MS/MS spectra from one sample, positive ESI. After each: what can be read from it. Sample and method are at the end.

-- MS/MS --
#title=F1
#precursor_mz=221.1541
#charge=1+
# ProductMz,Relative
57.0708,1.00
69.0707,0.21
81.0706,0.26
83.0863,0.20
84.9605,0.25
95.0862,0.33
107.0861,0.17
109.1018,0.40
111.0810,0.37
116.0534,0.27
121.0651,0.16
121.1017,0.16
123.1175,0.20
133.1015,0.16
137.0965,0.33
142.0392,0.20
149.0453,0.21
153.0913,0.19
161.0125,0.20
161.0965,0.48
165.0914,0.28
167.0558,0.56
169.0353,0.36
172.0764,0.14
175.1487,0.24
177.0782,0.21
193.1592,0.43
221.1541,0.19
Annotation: Composition C14H21O2+; not identified further. Observed at 2088 s.
Peak assignments: m/z 57.0708 C4H9+; m/z 69.0707 C5H9+; m/z 81.0706 C6H9+; m/z 83.0863 C6H11+; m/z 95.0862 C7H11+; m/z 107.0861 C8H11+; m/z 109.1018 C8H13+; m/z 111.0810 C7H11O+; m/z 121.0651 C8H9O+; m/z 121.1017 C9H13+; m/z 123.1175 C9H15+ (loss of C5H6O2); m/z 133.1015 C10H13+ (loss of C4H8O2); m/z 137.0965 C9H13O+ (loss of C5H8O); m/z 153.0913 C9H13O2+ (loss of C5H8); m/z 161.0965 C11H13O+ (loss of C3H8O); m/z 165.0914 C10H13O2+ (loss of C4H8); m/z 175.1487 C13H19+ (loss of CH2O2); m/z 193.1592 C13H21O+ (loss of CO); m/z 221.1541 C14H21O2+ precursor
Candidates for C14H20O2 [M+H]+, with the chance of each: 3,5-Di-tert-butyl-o-benzoquinone, CC(C)(C)C1=CC(=O)C(=O)C(C(C)(C)C)=C1 (45%); (4,8-dimethyl-9-tricyclo[5.2.2.01,6]undec-3-enyl) formate, CC1=CCC23CCC(C(C)C2OC=O)C3C1 (3%); other (52%)

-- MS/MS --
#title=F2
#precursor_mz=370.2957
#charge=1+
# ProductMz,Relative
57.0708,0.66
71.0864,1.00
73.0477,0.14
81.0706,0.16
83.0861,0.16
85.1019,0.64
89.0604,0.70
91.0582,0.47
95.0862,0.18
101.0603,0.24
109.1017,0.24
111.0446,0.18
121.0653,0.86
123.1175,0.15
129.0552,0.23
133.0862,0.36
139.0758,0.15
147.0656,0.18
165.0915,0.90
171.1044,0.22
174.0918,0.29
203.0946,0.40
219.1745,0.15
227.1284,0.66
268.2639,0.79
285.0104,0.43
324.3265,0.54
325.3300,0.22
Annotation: Composition C21H40NO4+; not identified further. Observed at 2089 s.
Peak assignments: m/z 57.0708 C4H9+; m/z 71.0864 C5H11+; m/z 81.0706 C6H9+; m/z 83.0861 C6H11+; m/z 85.1019 C6H13+; m/z 95.0862 C7H11+; m/z 101.0603 C5H9O2+; m/z 109.1017 C8H13+; m/z 111.0446 C6H7O2+; m/z 121.0653 C8H9O+; m/z 123.1175 C9H15+; m/z 129.0552 C6H9O3+; m/z 139.0758 C8H11O2+; m/z 147.0656 C6H11O4+; m/z 165.0915 C10H13O2+; m/z 227.1284 C12H19O4+; m/z 268.2639 C17H34NO+

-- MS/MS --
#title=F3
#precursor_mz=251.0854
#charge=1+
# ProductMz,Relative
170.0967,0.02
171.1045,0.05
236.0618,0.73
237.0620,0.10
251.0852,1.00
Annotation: Dansylamide, CN(C)c1cccc2c(S(N)(=O)=O)cccc12 or a close isomer (C12H14N2O2S, [M+H]+). Likely class: Naphthalenes. Observed at 2092 s.
Peak assignments: m/z 236.0618 C11H12N2O2S+•; m/z 251.0852 C12H15N2O2S+ precursor
Candidates for C12H14N2O2S [M+H]+, with the chance of each: Dansylamide, CN(C)c1cccc2c(S(N)(=O)=O)cccc12 (24%); other (76%)

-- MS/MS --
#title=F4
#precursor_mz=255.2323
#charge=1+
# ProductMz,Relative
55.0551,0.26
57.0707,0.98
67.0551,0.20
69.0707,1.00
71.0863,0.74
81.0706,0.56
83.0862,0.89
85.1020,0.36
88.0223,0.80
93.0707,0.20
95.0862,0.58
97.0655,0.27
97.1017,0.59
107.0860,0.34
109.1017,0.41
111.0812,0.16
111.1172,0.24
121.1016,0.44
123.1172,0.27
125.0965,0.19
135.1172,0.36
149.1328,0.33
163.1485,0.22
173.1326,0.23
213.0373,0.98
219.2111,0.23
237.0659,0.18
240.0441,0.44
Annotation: Composition C16H31O2+; not identified further. Observed at 2092 s.
Peak assignments: m/z 55.0551 C4H7+; m/z 57.0707 C4H9+; m/z 67.0551 C5H7+; m/z 69.0707 C5H9+; m/z 71.0863 C5H11+; m/z 81.0706 C6H9+; m/z 83.0862 C6H11+; m/z 85.1020 C6H13+; m/z 93.0707 C7H9+; m/z 95.0862 C7H11+; m/z 97.0655 C6H9O+; m/z 97.1017 C7H13+; m/z 107.0860 C8H11+; m/z 109.1017 C8H13+; m/z 111.0812 C7H11O+; m/z 111.1172 C8H15+; m/z 121.1016 C9H13+; m/z 123.1172 C9H15+; m/z 125.0965 C8H13O+; m/z 135.1172 C10H15+; m/z 219.2111 C16H27+ (loss of 2 H2O)

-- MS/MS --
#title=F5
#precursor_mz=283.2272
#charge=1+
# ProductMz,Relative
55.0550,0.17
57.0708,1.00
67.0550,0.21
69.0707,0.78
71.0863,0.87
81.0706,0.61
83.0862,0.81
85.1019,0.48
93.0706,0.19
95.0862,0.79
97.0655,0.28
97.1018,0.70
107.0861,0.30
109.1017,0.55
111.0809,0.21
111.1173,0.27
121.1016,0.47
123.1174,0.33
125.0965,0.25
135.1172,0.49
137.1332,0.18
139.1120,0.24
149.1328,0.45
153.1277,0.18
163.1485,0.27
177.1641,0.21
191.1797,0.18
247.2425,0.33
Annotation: Composition C17H31O3+; not identified further. Observed at 2094 s.
Peak assignments: m/z 55.0550 C4H7+; m/z 57.0708 C4H9+; m/z 67.0550 C5H7+; m/z 69.0707 C5H9+; m/z 71.0863 C5H11+; m/z 81.0706 C6H9+; m/z 83.0862 C6H11+; m/z 85.1019 C6H13+; m/z 93.0706 C7H9+; m/z 95.0862 C7H11+; m/z 97.0655 C6H9O+; m/z 97.1018 C7H13+; m/z 107.0861 C8H11+; m/z 109.1017 C8H13+; m/z 111.0809 C7H11O+; m/z 111.1173 C8H15+; m/z 121.1016 C9H13+; m/z 123.1174 C9H15+; m/z 125.0965 C8H13O+; m/z 135.1172 C10H15+; m/z 137.1332 C10H17+; m/z 139.1120 C9H15O+; m/z 149.1328 C11H17+; m/z 153.1277 C10H17O+; m/z 163.1485 C12H19+; m/z 177.1641 C13H21+; m/z 191.1797 C14H23+ (loss of C3H8O3)

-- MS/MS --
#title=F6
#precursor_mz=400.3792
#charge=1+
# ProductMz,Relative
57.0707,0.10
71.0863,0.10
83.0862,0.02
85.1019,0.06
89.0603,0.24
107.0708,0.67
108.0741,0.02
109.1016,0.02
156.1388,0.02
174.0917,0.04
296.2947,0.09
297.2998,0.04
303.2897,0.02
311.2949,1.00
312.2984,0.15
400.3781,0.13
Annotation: Composition C24H50NO3+; not identified further. Observed at 2095 s.
Peak assignments: m/z 57.0707 C4H9+; m/z 71.0863 C5H11+; m/z 85.1019 C6H13+; m/z 107.0708 C4H11O3+; m/z 311.2949 C20H39O2+ (loss of C4H11NO); m/z 400.3781 C24H50NO3+ precursor
Candidates for C24H50NO3 [M]+, with the chance of each: 2-hydroxyethyl-dimethyl-(2-octadecanoyloxyethyl)azanium, CCCCCCCCCCCCCCCCCC(=O)OCC[N+](C)(C)CCO (37%); other (63%)

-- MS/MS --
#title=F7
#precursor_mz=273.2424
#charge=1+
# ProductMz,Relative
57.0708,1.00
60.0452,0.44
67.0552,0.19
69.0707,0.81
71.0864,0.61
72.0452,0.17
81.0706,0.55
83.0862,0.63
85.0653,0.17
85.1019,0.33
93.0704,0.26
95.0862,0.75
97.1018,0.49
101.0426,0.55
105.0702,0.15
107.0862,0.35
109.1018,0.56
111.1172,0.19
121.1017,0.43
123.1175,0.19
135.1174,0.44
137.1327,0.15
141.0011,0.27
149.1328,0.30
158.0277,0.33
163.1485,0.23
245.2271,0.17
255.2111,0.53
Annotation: Ion C16H33O3+, likely [M+H]+ of C16H32O3; structure open. Likely class: Fatty Acyls. Observed at 2095 s.
Peak assignments: m/z 57.0708 C4H9+; m/z 67.0552 C5H7+; m/z 69.0707 C5H9+; m/z 71.0864 C5H11+; m/z 81.0706 C6H9+; m/z 83.0862 C6H11+; m/z 85.0653 C5H9O+; m/z 85.1019 C6H13+; m/z 93.0704 C7H9+; m/z 95.0862 C7H11+; m/z 97.1018 C7H13+; m/z 105.0702 C8H9+; m/z 107.0862 C8H11+; m/z 109.1018 C8H13+; m/z 111.1172 C8H15+; m/z 121.1017 C9H13+; m/z 123.1175 C9H15+; m/z 135.1174 C10H15+; m/z 137.1327 C10H17+; m/z 149.1328 C11H17+

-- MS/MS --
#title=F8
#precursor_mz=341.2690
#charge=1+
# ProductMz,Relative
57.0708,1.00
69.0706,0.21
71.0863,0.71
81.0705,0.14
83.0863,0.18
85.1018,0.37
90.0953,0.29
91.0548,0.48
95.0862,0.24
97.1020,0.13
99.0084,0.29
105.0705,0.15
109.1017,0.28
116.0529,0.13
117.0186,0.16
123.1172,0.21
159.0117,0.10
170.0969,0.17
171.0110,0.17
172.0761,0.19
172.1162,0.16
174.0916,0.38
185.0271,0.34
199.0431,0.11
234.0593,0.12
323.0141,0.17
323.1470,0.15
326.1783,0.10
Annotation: Ion C20H37O4+, likely [M+H]+ of C20H36O4; structure open. Observed at 2097 s.
Peak assignments: m/z 57.0708 C4H9+; m/z 69.0706 C5H9+; m/z 71.0863 C5H11+; m/z 81.0705 C6H9+; m/z 83.0863 C6H11+; m/z 85.1018 C6H13+; m/z 91.0548 C7H7+; m/z 95.0862 C7H11+; m/z 97.1020 C7H13+; m/z 99.0084 C4H3O3+; m/z 105.0705 C8H9+; m/z 109.1017 C8H13+; m/z 117.0186 C4H5O4+; m/z 123.1172 C9H15+

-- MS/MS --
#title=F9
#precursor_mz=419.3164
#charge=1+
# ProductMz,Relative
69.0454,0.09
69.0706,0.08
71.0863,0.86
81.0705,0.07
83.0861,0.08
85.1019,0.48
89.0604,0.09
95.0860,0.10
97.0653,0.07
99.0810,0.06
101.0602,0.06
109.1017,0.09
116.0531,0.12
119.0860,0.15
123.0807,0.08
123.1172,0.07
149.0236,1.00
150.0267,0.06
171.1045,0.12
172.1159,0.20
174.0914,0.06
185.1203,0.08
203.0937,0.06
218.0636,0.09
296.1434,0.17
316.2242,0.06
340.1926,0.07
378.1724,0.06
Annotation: Ion C26H43O4+, likely [M+H]+ of C26H42O4; structure open. Likely class: Benzene and substituted derivatives. Observed at 2098 s.
Peak assignments: m/z 69.0706 C5H9+; m/z 71.0863 C5H11+; m/z 81.0705 C6H9+; m/z 83.0861 C6H11+; m/z 85.1019 C6H13+; m/z 95.0860 C7H11+; m/z 97.0653 C6H9O+; m/z 99.0810 C6H11O+; m/z 101.0602 C5H9O2+; m/z 109.1017 C8H13+; m/z 119.0860 C9H11+; m/z 123.0807 C8H11O+; m/z 123.1172 C9H15+; m/z 149.0236 C8H5O3+
Candidates for C26H42O4 [M+H]+, with the chance of each: Maxacalcitol, C=C1C(=CC=C2CCCC3(C)C2CCC3C(C)OCCC(C)(C)O)CC(O)CC1O (32%); Diisononyl phthalate, CC(C)CCCCCCOC(=O)c1ccccc1C(=O)OCCCCCCC(C)C (12%); Octyl decyl phthalate, CCCCCCCCCCOC(=O)c1ccccc1C(=O)OCCCCCCCC (6%); bis(2-ethylheptyl) benzene-1,2-dicarboxylate, CCCCCC(CC)COC(=O)c1ccccc1C(=O)OCC(CC)CCCCC (3%); other (47%)

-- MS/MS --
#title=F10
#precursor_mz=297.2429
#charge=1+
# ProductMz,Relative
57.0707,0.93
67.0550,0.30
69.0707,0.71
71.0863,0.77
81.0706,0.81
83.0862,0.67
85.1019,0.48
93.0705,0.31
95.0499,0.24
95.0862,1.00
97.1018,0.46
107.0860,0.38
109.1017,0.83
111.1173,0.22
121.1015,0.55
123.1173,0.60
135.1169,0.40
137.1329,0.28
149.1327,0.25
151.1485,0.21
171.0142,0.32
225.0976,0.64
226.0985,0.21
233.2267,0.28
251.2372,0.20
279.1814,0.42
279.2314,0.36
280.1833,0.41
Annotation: Composition C18H33O3+; not identified further. Observed at 2104 s.
Peak assignments: m/z 57.0707 C4H9+; m/z 67.0550 C5H7+; m/z 69.0707 C5H9+; m/z 71.0863 C5H11+; m/z 81.0706 C6H9+; m/z 83.0862 C6H11+; m/z 85.1019 C6H13+; m/z 93.0705 C7H9+; m/z 95.0499 C6H7O+; m/z 95.0862 C7H11+; m/z 97.1018 C7H13+; m/z 107.0860 C8H11+; m/z 109.1017 C8H13+; m/z 111.1173 C8H15+; m/z 121.1015 C9H13+; m/z 123.1173 C9H15+; m/z 135.1169 C10H15+; m/z 137.1329 C10H17+; m/z 149.1327 C11H17+; m/z 151.1485 C11H19+; m/z 233.2267 C17H29+ (loss of CH2O2 + H2O); m/z 251.2372 C17H31O+ (loss of CH2O2)

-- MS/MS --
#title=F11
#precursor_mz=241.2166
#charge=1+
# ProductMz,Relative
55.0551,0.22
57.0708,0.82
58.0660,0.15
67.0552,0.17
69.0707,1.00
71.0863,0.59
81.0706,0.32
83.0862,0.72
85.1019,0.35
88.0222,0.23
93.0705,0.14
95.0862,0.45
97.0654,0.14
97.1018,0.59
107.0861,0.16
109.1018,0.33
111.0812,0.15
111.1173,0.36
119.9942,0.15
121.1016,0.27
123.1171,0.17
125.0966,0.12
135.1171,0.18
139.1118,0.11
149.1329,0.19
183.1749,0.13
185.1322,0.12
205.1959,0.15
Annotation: Composition C15H29O2+; not identified further. Observed at 2104 s.
Peak assignments: m/z 55.0551 C4H7+; m/z 57.0708 C4H9+; m/z 67.0552 C5H7+; m/z 69.0707 C5H9+; m/z 71.0863 C5H11+; m/z 81.0706 C6H9+; m/z 83.0862 C6H11+; m/z 85.1019 C6H13+; m/z 93.0705 C7H9+; m/z 95.0862 C7H11+; m/z 97.0654 C6H9O+; m/z 97.1018 C7H13+; m/z 107.0861 C8H11+; m/z 109.1018 C8H13+; m/z 111.0812 C7H11O+; m/z 111.1173 C8H15+; m/z 121.1016 C9H13+; m/z 123.1171 C9H15+; m/z 125.0966 C8H13O+; m/z 139.1118 C9H15O+; m/z 183.1749 C12H23O+ (loss of C3H6O); m/z 205.1959 C15H25+ (loss of 2 H2O)

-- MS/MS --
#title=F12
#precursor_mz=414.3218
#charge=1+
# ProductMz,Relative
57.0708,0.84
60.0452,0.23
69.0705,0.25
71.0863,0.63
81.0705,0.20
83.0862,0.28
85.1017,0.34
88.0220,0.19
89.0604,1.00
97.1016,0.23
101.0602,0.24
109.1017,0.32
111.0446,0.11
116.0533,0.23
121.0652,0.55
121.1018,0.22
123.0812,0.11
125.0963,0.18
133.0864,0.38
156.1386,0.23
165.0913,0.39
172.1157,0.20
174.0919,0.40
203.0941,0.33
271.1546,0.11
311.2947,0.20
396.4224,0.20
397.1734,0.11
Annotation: Composition C23H44NO5+; not identified further. Observed at 2107 s.
Peak assignments: m/z 57.0708 C4H9+; m/z 69.0705 C5H9+; m/z 71.0863 C5H11+; m/z 81.0705 C6H9+; m/z 83.0862 C6H11+; m/z 85.1017 C6H13+; m/z 97.1016 C7H13+; m/z 101.0602 C5H9O2+; m/z 109.1017 C8H13+; m/z 111.0446 C6H7O2+; m/z 121.0652 C8H9O+; m/z 121.1018 C9H13+; m/z 123.0812 C8H11O+; m/z 125.0963 C8H13O+; m/z 156.1386 C9H18NO+; m/z 165.0913 C10H13O2+; m/z 271.1546 C14H23O5+; m/z 311.2947 C20H39O2+

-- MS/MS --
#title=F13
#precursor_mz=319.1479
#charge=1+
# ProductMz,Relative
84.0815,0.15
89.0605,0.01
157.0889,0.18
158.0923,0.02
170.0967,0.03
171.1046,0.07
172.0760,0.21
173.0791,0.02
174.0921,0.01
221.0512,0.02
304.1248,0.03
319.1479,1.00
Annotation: Composition C17H23N2O2S+; not identified further. Likely class: Naphthalenes. Observed at 2110 s.
Peak assignments: m/z 84.0815 C5H10N+; m/z 157.0889 C11H11N+•; m/z 172.0760 C11H10NO+; m/z 221.0512 C11H11NO2S+•; m/z 304.1248 C16H20N2O2S+•; m/z 319.1479 C17H23N2O2S+ precursor

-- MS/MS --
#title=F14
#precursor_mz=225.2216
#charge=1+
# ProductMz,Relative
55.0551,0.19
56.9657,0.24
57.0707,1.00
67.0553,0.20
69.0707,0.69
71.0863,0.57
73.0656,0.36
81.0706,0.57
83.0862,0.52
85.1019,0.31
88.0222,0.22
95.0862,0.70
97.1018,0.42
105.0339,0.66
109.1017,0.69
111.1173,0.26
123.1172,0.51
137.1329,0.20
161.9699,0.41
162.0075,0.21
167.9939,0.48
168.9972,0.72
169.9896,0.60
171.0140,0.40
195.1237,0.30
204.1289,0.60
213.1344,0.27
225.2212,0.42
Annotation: Composition C15H29O+; not identified further. Observed at 2114 s.
Peak assignments: m/z 55.0551 C4H7+; m/z 57.0707 C4H9+; m/z 67.0553 C5H7+; m/z 69.0707 C5H9+; m/z 71.0863 C5H11+; m/z 73.0656 C4H9O+; m/z 81.0706 C6H9+; m/z 83.0862 C6H11+; m/z 85.1019 C6H13+; m/z 95.0862 C7H11+; m/z 97.1018 C7H13+; m/z 109.1017 C8H13+; m/z 111.1173 C8H15+; m/z 123.1172 C9H15+; m/z 137.1329 C10H17+ (loss of C5H12O); m/z 225.2212 C15H29O+ precursor

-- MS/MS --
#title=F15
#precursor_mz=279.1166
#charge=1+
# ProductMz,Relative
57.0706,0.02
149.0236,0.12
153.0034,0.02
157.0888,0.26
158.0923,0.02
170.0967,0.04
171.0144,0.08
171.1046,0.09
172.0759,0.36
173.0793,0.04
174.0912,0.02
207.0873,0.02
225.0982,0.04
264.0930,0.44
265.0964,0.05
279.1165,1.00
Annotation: Ion C14H19N2O2S+, likely [M+H]+ of C14H18N2O2S; structure open. Likely class: Naphthalenes. Observed at 2115 s.
Peak assignments: m/z 57.0706 C4H9+; m/z 157.0888 C11H11N+•; m/z 172.0759 C11H10NO+; m/z 264.0930 C13H16N2O2S+•; m/z 279.1165 C14H19N2O2S+ precursor
Candidates for C14H18N2O2S [M+H]+, with the chance of each: 5-(dimethylamino)-N,N-dimethylnaphthalene-1-sulfonamide, CN(C)c1cccc2c(S(=O)(=O)N(C)C)cccc12 (21%); 5-(dimethylamino)-N-ethylnaphthalene-1-sulfonamide, CCNS(=O)(=O)c1cccc2c(N(C)C)cccc12 (17%); other (62%)

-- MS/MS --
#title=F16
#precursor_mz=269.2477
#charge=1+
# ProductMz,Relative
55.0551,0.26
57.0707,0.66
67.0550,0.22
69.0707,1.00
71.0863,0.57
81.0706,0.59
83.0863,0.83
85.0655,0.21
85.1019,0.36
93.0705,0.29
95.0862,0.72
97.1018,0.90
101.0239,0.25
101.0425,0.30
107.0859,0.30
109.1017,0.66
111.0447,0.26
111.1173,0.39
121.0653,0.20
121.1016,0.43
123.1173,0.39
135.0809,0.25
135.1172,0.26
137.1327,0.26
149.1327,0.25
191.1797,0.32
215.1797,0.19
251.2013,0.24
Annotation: Composition C17H33O2+; not identified further. Observed at 2116 s.
Peak assignments: m/z 55.0551 C4H7+; m/z 57.0707 C4H9+; m/z 67.0550 C5H7+; m/z 69.0707 C5H9+; m/z 71.0863 C5H11+; m/z 81.0706 C6H9+; m/z 83.0863 C6H11+; m/z 85.0655 C5H9O+; m/z 85.1019 C6H13+; m/z 93.0705 C7H9+; m/z 95.0862 C7H11+; m/z 97.1018 C7H13+; m/z 107.0859 C8H11+; m/z 109.1017 C8H13+; m/z 111.1173 C8H15+; m/z 121.1016 C9H13+; m/z 123.1173 C9H15+; m/z 135.1172 C10H15+; m/z 137.1327 C10H17+; m/z 191.1797 C14H23+ (loss of C3H10O2)

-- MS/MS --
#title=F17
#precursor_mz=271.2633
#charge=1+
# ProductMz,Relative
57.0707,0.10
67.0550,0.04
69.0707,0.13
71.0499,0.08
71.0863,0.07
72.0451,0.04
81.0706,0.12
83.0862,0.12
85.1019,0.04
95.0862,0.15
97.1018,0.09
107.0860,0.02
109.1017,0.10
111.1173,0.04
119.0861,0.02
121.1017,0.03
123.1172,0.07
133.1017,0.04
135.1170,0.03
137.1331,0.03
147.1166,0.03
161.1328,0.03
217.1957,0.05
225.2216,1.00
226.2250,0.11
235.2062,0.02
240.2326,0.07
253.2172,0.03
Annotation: Ion C17H35O2+, likely [M+H]+ of C17H34O2; structure open. Observed at 2118 s.
Peak assignments: m/z 57.0707 C4H9+; m/z 67.0550 C5H7+; m/z 69.0707 C5H9+; m/z 71.0499 C4H7O+; m/z 71.0863 C5H11+; m/z 81.0706 C6H9+; m/z 83.0862 C6H11+; m/z 85.1019 C6H13+; m/z 95.0862 C7H11+; m/z 97.1018 C7H13+; m/z 109.1017 C8H13+; m/z 111.1173 C8H15+; m/z 123.1172 C9H15+; m/z 225.2216 C15H29O+ (loss of C2H6O)

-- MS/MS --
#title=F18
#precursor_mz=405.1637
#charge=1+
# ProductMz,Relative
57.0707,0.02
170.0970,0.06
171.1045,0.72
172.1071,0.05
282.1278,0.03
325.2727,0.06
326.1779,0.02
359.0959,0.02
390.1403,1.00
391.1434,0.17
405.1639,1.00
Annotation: Ion C24H25N2O2S+, likely [M+H]+ of C24H24N2O2S; structure open. Likely class: Naphthalenes. Observed at 2118 s.
Peak assignments: m/z 390.1403 C23H22N2O2S+•; m/z 405.1639 C24H25N2O2S+ precursor
Candidates for C24H24N2O2S [M+H]+, with the chance of each: CN(C)c1cccc2c(S(=O)(=O)c3cccc4c(N(C)C)cccc34)cccc12 (46%); Cc1ccc(C)n1-c1ccc(S(=O)(=O)c2ccc(-n3c(C)ccc3C)cc2)cc1 (5%); CN(C)c1cccc2cc(S(=O)(=O)c3cccc4c(N(C)C)cccc34)ccc12 (3%); other (46%)

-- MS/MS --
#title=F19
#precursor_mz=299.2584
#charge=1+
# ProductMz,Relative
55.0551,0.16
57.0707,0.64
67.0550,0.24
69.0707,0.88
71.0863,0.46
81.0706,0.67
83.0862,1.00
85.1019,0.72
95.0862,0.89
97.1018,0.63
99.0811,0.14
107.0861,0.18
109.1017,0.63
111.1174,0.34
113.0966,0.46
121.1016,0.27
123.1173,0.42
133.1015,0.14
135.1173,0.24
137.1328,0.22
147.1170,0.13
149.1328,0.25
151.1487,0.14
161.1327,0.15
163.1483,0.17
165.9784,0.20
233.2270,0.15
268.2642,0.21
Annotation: Composition C18H35O3+; not identified further. Observed at 2119 s.
Peak assignments: m/z 55.0551 C4H7+; m/z 57.0707 C4H9+; m/z 67.0550 C5H7+; m/z 69.0707 C5H9+; m/z 71.0863 C5H11+; m/z 81.0706 C6H9+; m/z 83.0862 C6H11+; m/z 85.1019 C6H13+; m/z 95.0862 C7H11+; m/z 97.1018 C7H13+; m/z 99.0811 C6H11O+; m/z 107.0861 C8H11+; m/z 109.1017 C8H13+; m/z 111.1174 C8H15+; m/z 113.0966 C7H13O+; m/z 121.1016 C9H13+; m/z 123.1173 C9H15+; m/z 133.1015 C10H13+; m/z 135.1173 C10H15+; m/z 137.1328 C10H17+; m/z 147.1170 C11H15+; m/z 149.1328 C11H17+; m/z 151.1487 C11H19+; m/z 161.1327 C12H17+; m/z 163.1483 C12H19+; m/z 233.2270 C17H29+ (loss of CH6O3)

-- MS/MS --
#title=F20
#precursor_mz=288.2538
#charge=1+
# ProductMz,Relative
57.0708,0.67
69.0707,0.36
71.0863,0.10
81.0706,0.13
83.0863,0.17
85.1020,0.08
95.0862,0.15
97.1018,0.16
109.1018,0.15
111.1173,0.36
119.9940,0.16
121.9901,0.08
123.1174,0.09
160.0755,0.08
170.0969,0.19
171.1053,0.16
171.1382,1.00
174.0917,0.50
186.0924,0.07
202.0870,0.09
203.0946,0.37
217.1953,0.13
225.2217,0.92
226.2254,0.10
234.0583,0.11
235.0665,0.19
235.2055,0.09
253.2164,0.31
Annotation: Composition C16H34NO3+; not identified further. Observed at 2120 s.
Peak assignments: m/z 57.0708 C4H9+; m/z 69.0707 C5H9+; m/z 71.0863 C5H11+; m/z 81.0706 C6H9+; m/z 83.0863 C6H11+; m/z 85.1020 C6H13+; m/z 95.0862 C7H11+; m/z 97.1018 C7H13+; m/z 109.1018 C8H13+; m/z 111.1173 C8H15+; m/z 123.1174 C9H15+; m/z 171.1382 C10H19O2+; m/z 217.1953 C16H25+ (loss of H9NO3); m/z 225.2217 C15H29O+ (loss of CH5NO2); m/z 253.2164 C16H29O2+ (loss of H2O + NH3)

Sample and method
Source given for the study: environmental samples
Run details: material: fracking fluid; method: amino acid targeted analysis
Study: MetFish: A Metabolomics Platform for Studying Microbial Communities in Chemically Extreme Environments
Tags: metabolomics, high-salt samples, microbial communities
